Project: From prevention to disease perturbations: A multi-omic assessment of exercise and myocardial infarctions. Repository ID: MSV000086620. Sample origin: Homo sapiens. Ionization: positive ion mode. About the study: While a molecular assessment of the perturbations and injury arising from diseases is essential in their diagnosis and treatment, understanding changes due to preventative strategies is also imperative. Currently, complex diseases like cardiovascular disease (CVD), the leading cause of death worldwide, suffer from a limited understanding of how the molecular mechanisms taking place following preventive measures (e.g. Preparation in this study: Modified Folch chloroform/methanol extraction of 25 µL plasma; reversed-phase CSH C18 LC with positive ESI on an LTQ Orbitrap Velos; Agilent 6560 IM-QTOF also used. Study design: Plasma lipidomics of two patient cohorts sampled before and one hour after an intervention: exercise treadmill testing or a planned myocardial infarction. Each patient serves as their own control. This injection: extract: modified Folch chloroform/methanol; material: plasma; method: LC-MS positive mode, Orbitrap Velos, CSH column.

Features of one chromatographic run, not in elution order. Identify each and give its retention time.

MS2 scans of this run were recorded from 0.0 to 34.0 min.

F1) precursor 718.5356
95.0852|105[C7H11+] 97.1009|48[C7H13+] 109.1011|82[C8H13+] 123.1168|43[C9H15+] 135.1169|46[C10H15+]
184.0734|48 239.2369|69[C16H31O+] 265.2525|103[C18H33O+] 308.2946|57[C20H38NO+] 577.5185|999[C37H69O4+]
Assignment: Fragments are those of a phosphatidylethanolamine. Mass fits PE 34:1, C39H76NO8P, as [M+H]+. Elutes at 20.60 min.

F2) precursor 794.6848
184.0735|290[C9H12O4+•] 252.2689|128[C17H34N+] 253.2723|51 264.2686|999[C18H34N+] 265.2718|432
282.2793|121[C18H36NO+] 283.2825|50 368.3889|25 617.6430|43 633.6375|24
Assignment: Likely formula C48H93NO8 ([M+H-H2O]+, ion C48H92NO7+). Class: Sphingolipids. Elutes at 24.24 min.

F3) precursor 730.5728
95.0853|27 109.1011|22 121.1011|26 135.1170|31 265.2526|35
294.3156|89[C20H40N+] 339.2893|999[C21H39O3+] 340.2927|136 392.2926|173[C20H43NO4P+] 393.2963|23
Assignment: The ion is C41H81NO7P+. Class: Glycerophospholipids. Elutes at 22.77 min.

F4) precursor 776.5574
91.0539|67[C7H7+] 93.0696|67[C7H9+] 105.0696|48[C8H9+] 107.0853|47[C8H11+] 119.0855|66[C9H11+]
131.0856|65[C10H11+] 184.0733|182[C5H15NO4P+] 294.3153|198[C20H40N+] 385.2738|999[C25H37O3+] 392.2921|256[C20H43NO4P+]
Assignment: The ion is C45H79NO7P+. Class: Glycerophospholipids. Elutes at 21.26 min.

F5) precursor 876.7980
95.0852|112[C7H11+] 97.1009|51[C7H13+] 109.1010|88[C8H13+] 121.1010|65[C9H13+] 135.1169|69[C10H15+]
239.2369|55[C16H31O+] 247.2423|54[C18H31+] 265.2525|169[C18H33O+] 577.5178|999[C37H69O4+] 603.5333|543[C39H71O4+]
Assignment: Lipid: TG 52:2 (C55H102O6, [M+NH4]+). Sum composition; the individual chains are not resolved. Elutes at 29.43 min.

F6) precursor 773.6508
121.1010|26 135.1167|25 184.0733|282[C5H15NO4P+] 264.2683|521[C18H34N+] 368.3889|18
392.3884|187[C26H50NO+] 521.2599|27 614.6220|999[C42H80NO+] 632.6332|576[C42H82NO2+] 712.6005|23
Assignment: The ion is C44H90N2O6P+. Class: Organic phosphoric acids and derivatives. Elutes at 24.13 min.

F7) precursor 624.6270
238.2531|50[C16H32N+] 256.2635|104[C16H34NO+] 266.2844|134[C18H36N+] 274.2743|25[C16H36NO2+] 284.2948|263[C18H38NO+]
302.3053|58[C18H40NO2+] 340.3574|128[C22H46NO+] 368.3888|54[C24H50NO+] 588.6079|66[C40H78NO+ loss of 2 H2O] 606.6177|999[C40H80NO2+ loss of H2O]
Assignment: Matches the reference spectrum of Cer 40:0;O2: C40H81NO3, ion [M+H]+. Belongs to ceramide. Elutes at 24.65 min.

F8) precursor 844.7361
95.0852|138[C7H11+] 109.1010|87[C8H13+] 121.1010|106[C9H13+] 123.1168|82[C9H15+] 135.1168|109[C10H15+]
237.2213|163[C16H29O+] 263.2368|86[C18H31O+] 545.4561|78[C35H61O4+] 547.4717|642[C35H63O4+] 573.4871|999[C37H65O4+]
Assignment: Level 3: TG 50:4 | C53H94O6 | [M+NH4]+. Elutes at 26.48 min.

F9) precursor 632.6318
247.2326|10 252.2929|24 264.2690|844[C18H34N+] 265.0153|17 282.2563|75
368.3788|57 602.5989|173 614.5648|999
Assignment: ceramide; Cer 18:1;O2/24:0; C42H83NO3; [M+H-H2O]+. Elutes at 25.16 min.

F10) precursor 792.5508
91.0539|82[C7H7+] 95.0851|103[C7H11+] 105.0696|67[C8H9+] 109.1009|71[C8H13+] 119.0854|65[C9H11+]
131.0854|91[C10H11+] 184.0732|244[C5H15NO4P+] 341.3048|105[C21H41O3+] 354.2787|64[C24H36NO+] 651.5338|999[C43H71O4+]
Assignment: The ion is C45H79NO8P+. Class: Glycerophospholipids. Elutes at 20.53 min.

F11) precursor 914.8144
95.0852|670[C7H11+] 109.1010|474[C8H13+] 121.1009|402[C9H13+] 591.5339|507[C38H71O4+] 601.5164|514
615.5345|999[C40H71O4+] 616.5367|428 617.5505|777[C40H73O4+] 627.5348|419[C41H71O4+] 634.6476|519[C42H84NO2+]
Assignment: The ion is C58H108NO6+. Class: Glycerolipids. Elutes at 27.88 min.

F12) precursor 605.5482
95.0852|289[C7H11+] 97.1009|165[C7H13+] 109.1011|217[C8H13+] 111.1167|104[C8H15+] 121.1011|125[C9H13+]
123.1168|110[C9H15+] 135.1169|143[C10H15+] 247.2422|74[C18H31+] 265.2525|184[C18H33O+] 605.5502|999[precursor]
Assignment: The ion is C39H73O4+. Class: Glycerolipids. Elutes at 22.16 min.

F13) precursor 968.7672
91.0540|999[C7H7+] 93.0696|540[C7H9+] 95.0853|753[C7H11+] 105.0697|752[C8H9+] 119.0855|854[C9H11+]
131.0855|675[C10H11+] 133.1012|773[C10H13+] 203.1796|675[C15H23+] 337.2740|751[C21H37O3+] 647.5033|626[C43H67O4+]
Assignment: triacylglycerol; TG 60:12; C63H98O6; [M+NH4]+. Only the total of carbons and double bonds is known. Elutes at 26.17 min.

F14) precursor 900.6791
97.1009|99[C7H13+] 111.1167|67[C8H15+] 146.9818|607[C2H5NaO4P+] 695.6335|255[C47H83O3+] 696.6379|95
717.6153|898 718.6187|356 841.6080|999[C49H87NaO7P+ loss of C3H9N] 842.6108|417 900.6797|78[precursor]
Assignment: Likely formula C52H96NO7P ([M+Na]+, ion C52H96NNaO7P+). Class: Glycerophospholipids. Elutes at 23.70 min.

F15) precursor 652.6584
266.2844|192[C18H36N+] 268.3000|39[C18H38N+] 284.2949|382[C18H38NO+] 285.2982|36 302.3053|83[C18H40NO2+]
368.3889|188[C24H50NO+] 369.3925|23 616.6398|67[C42H82NO+ loss of 2 H2O] 634.6492|999[C42H84NO2+ loss of H2O] 635.6536|250
Assignment: Cer 42:0;O2, C42H85NO3, [M+H]+ (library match). Only the total of carbons and double bonds is known. (ceramide). Elutes at 25.39 min.

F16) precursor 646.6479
250.2533|34 252.2688|121[C17H34N+] 264.2685|999[C18H34N+] 278.2843|145[C19H36N+] 282.2792|199[C18H36NO+]
292.3001|100[C20H38N+] 296.2946|27 382.4046|26 628.6400|23 646.6508|23[precursor]
Assignment: Fragments are those of a ceramide. Mass fits Cer 18:1;O2/25:0, C43H85NO3, as [M+H-H2O]+. Double-bond positions are not determined. Elutes at 25.56 min.

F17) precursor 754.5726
93.0696|37 95.0853|75[C7H11+] 107.0854|36 109.1011|42[C8H13+] 121.1011|39
294.3155|126[C20H40N+] 363.2896|999[C23H39O3+] 364.2924|151 392.2925|193[C20H43NO4P+] 393.2962|27
Assignment: The ion is C43H81NO7P+. Class: Glycerophospholipids. Elutes at 22.20 min.

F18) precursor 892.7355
93.0695|203[C7H9+] 95.0852|331[C7H11+] 121.1009|277[C9H13+] 135.1168|279[C10H15+] 261.2209|336[C18H29O+]
595.4712|339[C39H63O4+] 596.4740|328 597.4872|723[C39H65O4+] 598.4905|707 876.7145|999
Assignment: triacylglycerol; TG 54:8; C57H94O6; [M+NH4]+. Sum composition; the individual chains are not resolved. Elutes at 25.80 min.

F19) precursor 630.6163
250.2532|125[C17H32N+] 262.2529|999[C18H32N+] 263.2565|34 264.2683|59[C18H34N+] 280.2634|209[C18H34NO+]
282.2791|11 368.3890|26 612.6082|18 630.6173|11[precursor]
Assignment: The ion is C42H80NO2+. Class: Fatty Acyls. Elutes at 24.45 min.

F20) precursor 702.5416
95.0853|33 109.1011|28 265.2527|32 266.2845|72[C18H36N+] 311.2585|46[C19H35O3+]
313.2740|334[C19H37O3+] 339.2893|999[C21H39O3+] 340.2926|30 364.2612|155[C18H39NO4P+] 390.2770|51[C20H41NO4P+]
Assignment: Likely formula C39H76NO7P ([M+H]+, ion C39H77NO7P+). Class: Glycerophospholipids. Elutes at 21.55 min.

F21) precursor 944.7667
311.2697|31 337.2991|38 597.6210|64 599.5057|999[C42H65NO+•] 601.4647|44
623.4972|82 625.5081|31 647.5219|273[C40H71O6+] 909.7304|35 927.7170|430
Assignment: The ion is C61H102NO6+. Class: Glycerolipids. Elutes at 26.28 min.

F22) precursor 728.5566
95.0853|42[C7H11+] 109.1011|30 123.1168|21 263.2372|27 294.3155|96[C20H40N+]
337.2739|999[C21H37O3+] 338.2773|137 339.2889|31 392.2925|180[C20H43NO4P+] 393.2961|25
Assignment: The ion is C41H79NO7P+. Class: Glycerophospholipids. Elutes at 21.87 min.

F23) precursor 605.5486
95.0852|348[C7H11+] 97.1009|205[C7H13+] 109.1010|255[C8H13+] 111.1166|108[C8H15+] 121.1010|140[C9H13+]
123.1167|135[C9H15+] 135.1169|160[C10H15+] 264.2684|120 265.2536|182 605.5500|999[precursor]
Assignment: Likely formula C39H74O5 ([M+H-H2O]+, ion C39H73O4+). Class: Glycerolipids. Elutes at 24.11 min.

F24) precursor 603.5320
95.0853|453[C7H11+] 97.1009|217[C7H13+] 109.1011|314[C8H13+] 121.1011|290[C9H13+] 123.1168|162[C9H15+]
135.1169|307[C10H15+] 149.1325|159[C11H17+] 247.2422|143[C18H31+] 265.2526|283[C18H33O+] 603.5345|999[precursor]
Assignment: The ion is C39H71O4+. Class: Glycerolipids. Elutes at 28.09 min.

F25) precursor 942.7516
91.0540|948[C7H7+] 93.0696|661[C7H9+] 95.0852|830[C7H11+] 105.0697|715[C8H9+] 119.0855|844[C9H11+]
121.1011|644[C9H13+] 131.0856|730[C10H11+] 133.1012|744[C10H13+] 203.1795|553[C15H23+] 337.2740|999[C21H37O3+]
Assignment: Level 3: TG 58:11 | C61H96O6 | [M+NH4]+. Elutes at 25.92 min.

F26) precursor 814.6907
95.0852|617[C7H11+] 109.1010|460[C8H13+] 121.1011|492[C9H13+] 135.1168|392[C10H15+] 184.0734|638
517.4246|999[C33H57O4+] 519.4403|821[C33H59O4+] 521.4563|468[C33H61O4+] 573.4868|321[C37H65O4+] 599.5025|621[C39H67O4+]
Assignment: Level 3: TG 48:5 | C51H88O6 | [M+NH4]+. Sum composition; the individual chains are not resolved. Elutes at 25.64 min.

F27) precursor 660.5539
95.0852|84[C7H11+] 121.1012|86[C9H13+] 133.1010|70[C10H13+] 135.1167|73[C10H15+] 203.1794|126[C15H23+]
269.2264|121[C20H29+] 287.2371|127[C20H31O+] 337.2738|58[C21H37O3+] 339.2891|999[C21H39O3+] 361.2737|108[C23H37O3+]
Assignment: [M+NH4]+ of DG 18:1_20:4, C41H70O5 (rule-based lipid annotation). Double-bond positions are not determined. Elutes at 22.04 min.

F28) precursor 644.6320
264.2687|23 266.2844|127[C18H36N+] 278.2840|999[C19H36N+] 279.2875|17 296.2946|213[C19H38NO+]
626.6235|36
Assignment: The ion is C43H82NO2+. Class: Sphingolipids. Elutes at 24.52 min.

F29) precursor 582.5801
270.2795|10 298.3107|385[C19H40NO+] 299.3140|55 311.2947|297[C20H39O2+] 312.2982|43
316.3212|19[C19H42NO2+] 339.3257|8 582.5822|999[precursor]
Assignment: The ion is C37H76NO3+. Elutes at 24.80 min.

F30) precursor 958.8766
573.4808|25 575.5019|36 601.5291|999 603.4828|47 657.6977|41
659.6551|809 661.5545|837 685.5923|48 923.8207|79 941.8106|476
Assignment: The ion is C61H116NO6+. Class: Glycerolipids. Elutes at 29.26 min.
